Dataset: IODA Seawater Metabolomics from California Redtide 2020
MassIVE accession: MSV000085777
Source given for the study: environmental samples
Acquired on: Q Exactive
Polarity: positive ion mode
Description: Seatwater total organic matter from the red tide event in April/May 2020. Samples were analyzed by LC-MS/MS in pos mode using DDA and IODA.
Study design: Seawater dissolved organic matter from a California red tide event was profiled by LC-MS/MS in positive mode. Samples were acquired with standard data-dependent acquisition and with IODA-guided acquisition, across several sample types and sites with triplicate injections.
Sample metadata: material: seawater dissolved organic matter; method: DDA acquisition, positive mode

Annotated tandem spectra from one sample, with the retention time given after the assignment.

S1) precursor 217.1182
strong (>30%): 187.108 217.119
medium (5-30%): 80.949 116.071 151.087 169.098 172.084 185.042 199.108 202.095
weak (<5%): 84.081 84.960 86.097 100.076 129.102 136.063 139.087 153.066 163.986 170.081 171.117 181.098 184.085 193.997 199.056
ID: C9H17N2O4+; most likely C9H16N2O4 as [M+H]+. No structure assigned. Observed at 38 s.
Fragment ions: 84.081: C5H10N+; 86.097: C5H12N+; 116.071: C5H10NO2+; 129.102: C6H13N2O+ loss of C3H4O3; 151.087: C8H11N2O+ loss of CH6O3; 169.098: C8H13N2O2+ loss of CH4O2; 187.108: C8H15N2O3+ loss of CH2O; 199.108: C9H15N2O3+ loss of H2O; 217.119: C9H17N2O4+ (precursor)
Chance of each structure for C9H16N2O4 [M+H]+: COC1=C(NCO)CC(O)(CO)CC1=N (in silico): 0.11; other: 0.89

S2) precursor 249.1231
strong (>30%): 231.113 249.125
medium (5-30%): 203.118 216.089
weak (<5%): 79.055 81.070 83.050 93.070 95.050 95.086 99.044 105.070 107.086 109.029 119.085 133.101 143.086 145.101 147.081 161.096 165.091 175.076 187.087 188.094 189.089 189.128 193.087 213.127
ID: C13H17N2O3+; most likely C13H16N2O3 as [M+H]+. No structure assigned. Observed at 174 s.
Fragment ions: 203.118: C12H15N2O+ loss of CH2O2; 231.113: C13H15N2O2+ loss of H2O; 249.125: C13H17N2O3+ (precursor)
Chance of each structure for C13H16N2O3 [M+H]+: CC1=C(N2CC2)C(=O)C(CCO)=C(N2CC2)C1=O: 0.07; Cc1c(CO)c2c(n1C)C(=O)C=C(N(C)C)C2=O: 0.07; other: 0.86

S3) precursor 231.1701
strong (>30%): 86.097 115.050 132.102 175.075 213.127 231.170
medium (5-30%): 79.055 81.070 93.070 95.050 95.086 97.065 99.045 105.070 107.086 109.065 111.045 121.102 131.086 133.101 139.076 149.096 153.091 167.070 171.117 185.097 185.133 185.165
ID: C11H23N2O3+; most likely C11H22N2O3 as [M+H]+. No structure assigned. Class: Carboxylic acids and derivatives. Observed at 176 s.
Fragment ions: 79.055: C6H7+; 81.070: C6H9+; 86.097: C5H12N+; 93.070: C7H9+; 95.050: C6H7O+; 95.086: C7H11+; 97.065: C6H9O+; 99.045: C5H7O2+; 105.070: C8H9+; 107.086: C8H11+; 109.065: C7H9O+; 111.045: C6H7O2+; 115.050: C4H7N2O2+; 131.086: C10H11+; 132.102: C6H14NO2+ loss of C5H9NO; 139.076: C8H11O2+ loss of C3H12N2O; 149.096: C10H13O+ loss of CH10N2O2; 153.091: C9H13O2+ loss of C2H10N2O; 185.165: C10H21N2O+ loss of CH2O2; 231.170: C11H23N2O3+ (precursor)

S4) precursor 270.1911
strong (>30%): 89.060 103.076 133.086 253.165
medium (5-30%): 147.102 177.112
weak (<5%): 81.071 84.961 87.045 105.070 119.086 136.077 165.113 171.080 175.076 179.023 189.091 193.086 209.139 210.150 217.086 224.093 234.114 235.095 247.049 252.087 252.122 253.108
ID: [M+NH4]+ of C11H24O6: 2,5,8,11,14-Pentaoxahexadecan-16-ol, COCCOCCOCCOCCOCCO. Class: Organooxygen compounds. Observed at 187 s.
Fragment ions: 89.060: C4H9O2+; 103.076: C5H11O2+ (piece *CCOCCOC); 147.102: C7H15O3+ (piece *CCOCCOCCOC); 177.112: C8H17O4+ loss of C3H11NO2; 253.165: C11H25O6+ loss of NH3
Chance of each structure for C11H24O6 [M+NH4]+: 2,5,8,11,14-Pentaoxahexadecan-16-ol, COCCOCCOCCOCCOCCO: 0.95; other: 0.05

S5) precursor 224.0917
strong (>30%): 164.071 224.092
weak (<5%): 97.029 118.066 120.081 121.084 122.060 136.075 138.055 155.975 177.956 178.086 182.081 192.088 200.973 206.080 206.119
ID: Composition C11H14NO4+; not identified further. Observed at 53 s.
Fragment ions: 164.071: C9H10NO2+ loss of C2H4O2; 224.092: C11H14NO4+ (precursor)

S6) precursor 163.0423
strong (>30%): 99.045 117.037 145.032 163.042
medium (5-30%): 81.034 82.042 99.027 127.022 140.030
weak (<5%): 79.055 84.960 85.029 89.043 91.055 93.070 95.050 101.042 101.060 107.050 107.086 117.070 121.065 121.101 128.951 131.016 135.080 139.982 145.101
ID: Composition C6H11O3S+; not identified further. Observed at 62 s.
Fragment ions: 81.034: C5H5O+ loss of CH6O2S; 99.027: C5H7S+ loss of CH2O2 + H2O; 99.045: C5H7O2+ loss of CH4OS; 117.037: C5H9OS+ loss of CH2O2; 127.022: C6H7OS+ loss of 2 H2O; 145.032: C6H9O2S+ loss of H2O; 163.042: C6H11O3S+ (precursor)
Chance of each structure for C6H10O3S [M+H]+: C[S+]([O-])CCC=CC(=O)O (in silico): 0.14; other: 0.86

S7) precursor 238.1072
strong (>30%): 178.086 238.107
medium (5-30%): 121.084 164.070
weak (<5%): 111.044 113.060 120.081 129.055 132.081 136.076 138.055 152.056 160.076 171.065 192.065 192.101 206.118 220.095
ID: C12H16NO4+; most likely C12H15NO4 as [M+H]+. No structure assigned. Observed at 74 s.
Fragment ions: 164.070: C9H10NO2+ loss of C3H6O2; 178.086: C10H12NO2+ loss of C2H4O2; 192.101: C11H14NO2+ loss of CH2O2; 238.107: C12H16NO4+ (precursor)

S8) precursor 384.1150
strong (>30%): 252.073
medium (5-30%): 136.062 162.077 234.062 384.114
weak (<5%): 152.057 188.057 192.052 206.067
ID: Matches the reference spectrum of S-N6-succinyladenosine. Formula C14H17N5O8, ion [M+H]+, structure O=C(O)CC(Nc1ncnc2c1ncn2C1OC(CO)C(O)C1O)C(=O)O. Class: Purine nucleosides. Observed at 122 s.
Fragment ions: 136.062: C5H6N5+ protonated adenine; 162.077: C7H8N5+; 252.073: C9H10N5O4+ (piece *n1cnc2c(NC(CC(=O)O)C(=O)O)ncnc21); 384.114: C14H18N5O8+ (precursor)

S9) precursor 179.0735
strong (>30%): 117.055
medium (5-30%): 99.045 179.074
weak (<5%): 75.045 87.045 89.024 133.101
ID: (4-carboxy-3-hydroxybutyl)-dimethylsulfanium, C[S+](C)CCC(O)CC(=O)O or a close isomer (C7H15O3S, [M]+). Observed at 37 s.
Fragment ions: 75.045: C3H7O2+; 89.024: C3H5O3+ loss of C4H10S; 99.045: C5H7O2+ loss of C2H8OS; 117.055: C5H9O3+ loss of C2H6S; 179.074: C7H15O3S+ (precursor)

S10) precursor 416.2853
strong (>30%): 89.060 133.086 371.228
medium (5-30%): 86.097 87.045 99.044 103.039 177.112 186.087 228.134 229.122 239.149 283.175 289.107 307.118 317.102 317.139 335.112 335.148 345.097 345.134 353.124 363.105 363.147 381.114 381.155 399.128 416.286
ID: C18H42NO9+; most likely C18H38O9 as [M+NH4]+. No structure assigned. Class: Organooxygen compounds. Observed at 204 s.
Fragment ions: 87.045: C4H7O2+; 89.060: C4H9O2+; 99.044: C5H7O2+; 103.039: C4H7O3+; 177.112: C8H17O4+; 239.149: C10H23O6+; 283.175: C12H27O7+; 371.228: C16H35O9+ loss of C2H7N; 416.286: C18H42NO9+ (precursor)

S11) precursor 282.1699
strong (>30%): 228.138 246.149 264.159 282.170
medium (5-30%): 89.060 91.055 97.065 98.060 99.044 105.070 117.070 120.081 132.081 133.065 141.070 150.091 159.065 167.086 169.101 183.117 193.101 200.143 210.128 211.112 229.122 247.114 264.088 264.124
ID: Composition C15H24NO4+; not identified further. Observed at 198 s.
Fragment ions: 91.055: C7H7+; 97.065: C6H9O+; 98.060: C5H8NO+; 99.044: C5H7O2+; 105.070: C8H9+; 117.070: C9H9+; 120.081: C8H10N+; 132.081: C9H10N+; 133.065: C9H9O+; 141.070: C11H9+; 150.091: C9H12NO+; 159.065: C7H11O4+; 167.086: C13H11+; 169.101: C13H13+; 183.117: C14H15+ loss of CH9NO4; 193.101: C15H13+ loss of H11NO4; 200.143: C14H18N+ loss of CH6O4; 210.128: C15H16N+ loss of H8O4; 211.112: C15H15O+ loss of H9NO3; 228.138: C15H18NO+ loss of 3 H2O; 229.122: C15H17O2+ loss of 2 H2O + NH3; 246.149: C15H20NO2+ loss of 2 H2O; 264.159: C15H22NO3+ loss of H2O; 282.170: C15H24NO4+ (precursor)

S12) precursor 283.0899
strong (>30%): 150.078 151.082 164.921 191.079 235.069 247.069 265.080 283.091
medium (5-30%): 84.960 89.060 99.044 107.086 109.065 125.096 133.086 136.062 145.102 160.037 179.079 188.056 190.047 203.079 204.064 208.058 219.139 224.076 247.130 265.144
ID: C10H16N2NaO6+; most likely C10H16N2O6 as [M+Na]+. No structure assigned. Class: Carboxylic acids and derivatives. This ion alone may not settle the call. Observed at 38 s.
Fragment ions: 89.060: C4H9O2+; 99.044: C5H7O2+; 107.086: C8H11+; 109.065: C7H9O+; 125.096: C8H13O+; 160.037: C7H7NNaO2+; 179.079: C7H12N2NaO2+; 188.056: C7H10NO5+ loss of C3H6NNaO; 190.047: C8H9NNaO3+ loss of C2H7NO3; 191.079: C8H12N2NaO2+ loss of C2H4O4; 203.079: C9H12N2NaO2+ loss of CH4O4; 204.064: C9H11NNaO3+ loss of CH5NO3; 208.058: C8H11NNaO4+ loss of C2H5NO2; 235.069: C9H12N2NaO4+ loss of CH4O2; 265.080: C10H14N2NaO5+ loss of H2O; 283.091: C10H16N2NaO6+ (precursor)

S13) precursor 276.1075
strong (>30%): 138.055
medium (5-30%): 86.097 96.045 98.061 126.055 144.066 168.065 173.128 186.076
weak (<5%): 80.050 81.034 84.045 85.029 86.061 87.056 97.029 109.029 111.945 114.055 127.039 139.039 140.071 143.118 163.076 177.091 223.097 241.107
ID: Composition C11H18NO7+; not identified further. Class: Organooxygen compounds. Observed at 82 s.
Fragment ions: 84.045: C4H6NO+; 86.097: C5H12N+; 96.045: C5H6NO+; 98.061: C5H8NO+; 126.055: C6H8NO2+; 138.055: C7H8NO2+; 144.066: C6H10NO3+; 168.065: C8H10NO3+; 186.076: C8H12NO4+ loss of C3H6O3

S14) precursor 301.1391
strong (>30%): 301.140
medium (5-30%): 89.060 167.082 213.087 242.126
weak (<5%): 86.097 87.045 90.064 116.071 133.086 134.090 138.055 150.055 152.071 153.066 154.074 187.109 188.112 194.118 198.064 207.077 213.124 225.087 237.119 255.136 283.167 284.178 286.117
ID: Best ion formula, uncertain: C13H21N2O6+. Observed at 126 s.
Fragment ions: 86.097: C5H12N+; 87.045: C4H7O2+; 89.060: C4H9O2+; 116.071: C5H10NO2+; 138.055: C7H8NO2+; 150.055: C8H8NO2+; 152.071: C8H10NO2+; 153.066: C7H9N2O2+; 154.074: C7H10N2O2+•; 167.082: C8H11N2O2+; 187.109: C8H15N2O3+; 194.118: C11H16NO2+; 198.064: C8H10N2O4+•; 207.077: C10H11N2O3+ loss of C3H10O3; 213.087: C9H13N2O4+ loss of C4H8O2; 213.124: C10H17N2O3+ loss of C3H4O3; 225.087: C10H13N2O4+ loss of C3H8O2; 242.126: C11H18N2O4+•; 286.117: C12H18N2O6+•; 301.140: C13H21N2O6+ (precursor)

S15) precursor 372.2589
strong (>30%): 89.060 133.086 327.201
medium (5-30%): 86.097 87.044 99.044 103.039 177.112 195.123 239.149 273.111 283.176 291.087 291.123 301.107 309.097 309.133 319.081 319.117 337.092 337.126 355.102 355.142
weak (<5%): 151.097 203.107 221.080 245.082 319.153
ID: C16H38NO8+; most likely C16H34O8 as [M+NH4]+. No structure assigned. Class: Organooxygen compounds. Observed at 177 s.
Fragment ions: 87.044: C4H7O2+; 89.060: C4H9O2+; 99.044: C5H7O2+; 103.039: C4H7O3+; 151.097: C6H15O4+; 177.112: C8H17O4+; 195.123: C8H19O5+; 203.107: C13H15O2+; 239.149: C10H23O6+; 283.176: C12H27O7+ loss of C4H11NO; 327.201: C14H31O8+ loss of C2H7N
Chance of each structure for C16H34O8 [M+NH4]+: CCOCCOCCOCCOCCOCCOCCOCCO: 0.20; other: 0.80

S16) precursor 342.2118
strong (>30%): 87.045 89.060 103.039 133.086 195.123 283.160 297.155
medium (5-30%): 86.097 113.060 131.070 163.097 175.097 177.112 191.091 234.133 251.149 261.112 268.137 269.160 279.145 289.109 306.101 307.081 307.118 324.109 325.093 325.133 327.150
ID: C14H32NO8+; most likely C14H28O8 as [M+NH4]+. No structure assigned. Observed at 176 s.
Fragment ions: 87.045: C4H7O2+; 89.060: C4H9O2+; 103.039: C4H7O3+; 113.060: C6H9O2+; 131.070: C6H11O3+; 163.097: C7H15O4+; 175.097: C8H15O4+; 177.112: C8H17O4+; 195.123: C8H19O5+; 251.149: C11H23O6+ loss of C3H9NO2; 269.160: C11H25O7+ loss of C3H7NO; 297.155: C12H25O8+ loss of C2H7N

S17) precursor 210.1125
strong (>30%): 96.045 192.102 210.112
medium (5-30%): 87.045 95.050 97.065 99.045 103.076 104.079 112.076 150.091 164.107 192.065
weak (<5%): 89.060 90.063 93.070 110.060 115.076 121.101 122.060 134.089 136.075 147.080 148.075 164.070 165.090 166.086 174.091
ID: Composition C11H16NO3+; not identified further. Observed at 166 s.
Fragment ions: 87.045: C4H7O2+; 95.050: C6H7O+; 96.045: C5H6NO+; 97.065: C6H9O+; 99.045: C5H7O2+; 103.076: C5H11O2+; 110.060: C6H8NO+; 112.076: C6H10NO+ loss of C5H6O2; 122.060: C7H8NO+ loss of C4H8O2; 150.091: C9H12NO+ loss of C2H4O2; 164.107: C10H14NO+ loss of CH2O2; 174.091: C11H12NO+ loss of 2 H2O; 192.102: C11H14NO2+ loss of H2O; 210.112: C11H16NO3+ (precursor)

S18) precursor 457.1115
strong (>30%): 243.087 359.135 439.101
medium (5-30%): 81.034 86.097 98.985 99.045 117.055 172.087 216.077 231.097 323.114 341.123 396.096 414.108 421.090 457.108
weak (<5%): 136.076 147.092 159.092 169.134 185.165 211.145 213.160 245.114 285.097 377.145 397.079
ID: C17H21N4O9P, [M+H]+: flavin mononucleotide or an isomer (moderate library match). Cc1cc2nc3c(=O)[nH]c(=O)nc-3n(CC(O)C(O)C(O)COP(=O)(O)O)c2cc1C. (Flavin nucleotides). Observed at 192 s.
Fragment ions: 81.034: C5H5O+; 98.985: H4O4P+; 99.045: C5H7O2+; 117.055: C5H9O3+; 172.087: C10H10N3+; 216.077: C11H10N3O2+; 359.135: C17H19N4O5+ loss of H3PO4; 396.096: C16H19N3O7P+ loss of CH3NO2; 414.108: C16H21N3O8P+ loss of HNCO; 439.101: C17H20N4O8P+ loss of H2O; 457.108: C17H22N4O9P+ (precursor)

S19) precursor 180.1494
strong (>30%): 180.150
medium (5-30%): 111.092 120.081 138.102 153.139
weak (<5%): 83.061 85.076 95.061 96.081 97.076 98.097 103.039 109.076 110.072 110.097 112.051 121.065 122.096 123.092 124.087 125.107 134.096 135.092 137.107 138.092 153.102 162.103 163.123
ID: Best ion formula, uncertain: C10H18N3+. Observed at 29 s.
Fragment ions: 83.061: C4H7N2+ loss of C6H11N; 85.076: C4H9N2+ loss of C6H9N; 95.061: C5H7N2+ loss of C5H11N; 96.081: C6H10N+ loss of C4H8N2; 97.076: C5H9N2+ loss of C5H9N; 98.097: C6H12N+ loss of C4H6N2; 109.076: C6H9N2+ loss of C4H9N; 110.072: C5H8N3+ loss of C5H10; 110.097: C7H12N+ loss of C3H6N2; 111.092: C6H11N2+ loss of C4H7N; 120.081: C8H10N+ loss of C2H8N2; 122.096: C8H12N+ loss of C2H6N2; 124.087: C6H10N3+ loss of C4H8; 125.107: C7H13N2+ loss of C3H5N; 134.096: C9H12N+ loss of CH6N2; 137.107: C8H13N2+ loss of C2H5N; 138.102: C7H12N3+ loss of C3H6; 153.139: C9H17N2+ loss of HCN; 163.123: C10H15N2+ loss of NH3; 180.150: C10H18N3+ (precursor)

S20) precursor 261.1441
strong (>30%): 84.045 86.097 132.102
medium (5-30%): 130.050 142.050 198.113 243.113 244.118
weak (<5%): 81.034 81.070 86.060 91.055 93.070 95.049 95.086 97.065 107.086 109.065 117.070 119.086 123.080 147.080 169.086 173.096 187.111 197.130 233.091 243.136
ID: C11H21N2O5+; most likely C11H20N2O5 as [M+H]+. No structure assigned. Class: Carboxylic acids and derivatives. Observed at 165 s.
Fragment ions: 84.045: C4H6NO+; 86.097: C5H12N+; 130.050: C5H8NO3+; 132.102: C6H14NO2+; 142.050: C6H8NO3+; 169.086: C9H13O3+ loss of C2H8N2O2; 197.130: C10H17N2O2+ loss of CH2O2 + H2O; 198.113: C10H16NO3+ loss of CH5NO2; 244.118: C11H18NO5+ loss of NH3
Chance of each structure for C11H20N2O5 [M+H]+: gamma-Glutamylleucine, CC(C)CC(NC(=O)CCC(N)C(=O)O)C(=O)O: 0.30; gamma-Glu-Ile, CCC(C)C(NC(=O)CCC(N)C(=O)O)C(=O)O: 0.11; other: 0.59

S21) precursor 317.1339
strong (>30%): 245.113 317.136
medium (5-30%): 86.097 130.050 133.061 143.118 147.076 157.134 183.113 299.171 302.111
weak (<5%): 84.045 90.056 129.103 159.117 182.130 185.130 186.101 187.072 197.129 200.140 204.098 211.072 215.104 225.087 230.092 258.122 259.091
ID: C13H21N2O7+; most likely C13H20N2O7 as [M+H]+. No structure assigned. Class: Carboxylic acids and derivatives. Observed at 57 s.
Fragment ions: 84.045: C4H6NO+; 86.097: C5H12N+; 90.056: C3H8NO2+; 129.103: C6H13N2O+; 130.050: C5H8NO3+; 133.061: C4H9N2O3+; 143.118: C7H15N2O+; 147.076: C5H11N2O3+; 157.134: C8H17N2O+; 159.117: C12H15+; 183.113: C9H15N2O2+; 187.072: C7H11N2O4+; 197.129: C10H17N2O2+; 211.072: C9H11N2O4+; 225.087: C10H13N2O4+ loss of C3H8O3; 245.113: C10H17N2O5+ loss of C3H4O2; 302.111: C12H18N2O7+•; 317.136: C13H21N2O7+ (precursor)

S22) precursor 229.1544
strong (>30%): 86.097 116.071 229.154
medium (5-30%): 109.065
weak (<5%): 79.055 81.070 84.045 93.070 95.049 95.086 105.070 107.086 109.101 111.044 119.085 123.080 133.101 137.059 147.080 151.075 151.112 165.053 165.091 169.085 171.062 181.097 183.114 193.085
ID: C11H21N2O3+; most likely C11H20N2O3 as [M+H]+. No structure assigned. Class: Carboxylic acids and derivatives. Observed at 111 s.
Fragment ions: 81.070: C6H9+; 86.097: C5H12N+; 109.065: C7H9O+; 116.071: C5H10NO2+; 183.114: C9H15N2O2+ loss of C2H6O; 229.154: C11H21N2O3+ (precursor)
Chance of each structure for C11H20N2O3 [M+H]+: Leucylproline, CC(C)CC(N)C(=O)N1CCCC1C(=O)O: 0.20; H-Ile-Pro-OH, CCC(C)C(N)C(=O)N1CCCC1C(=O)O: 0.07; other: 0.73
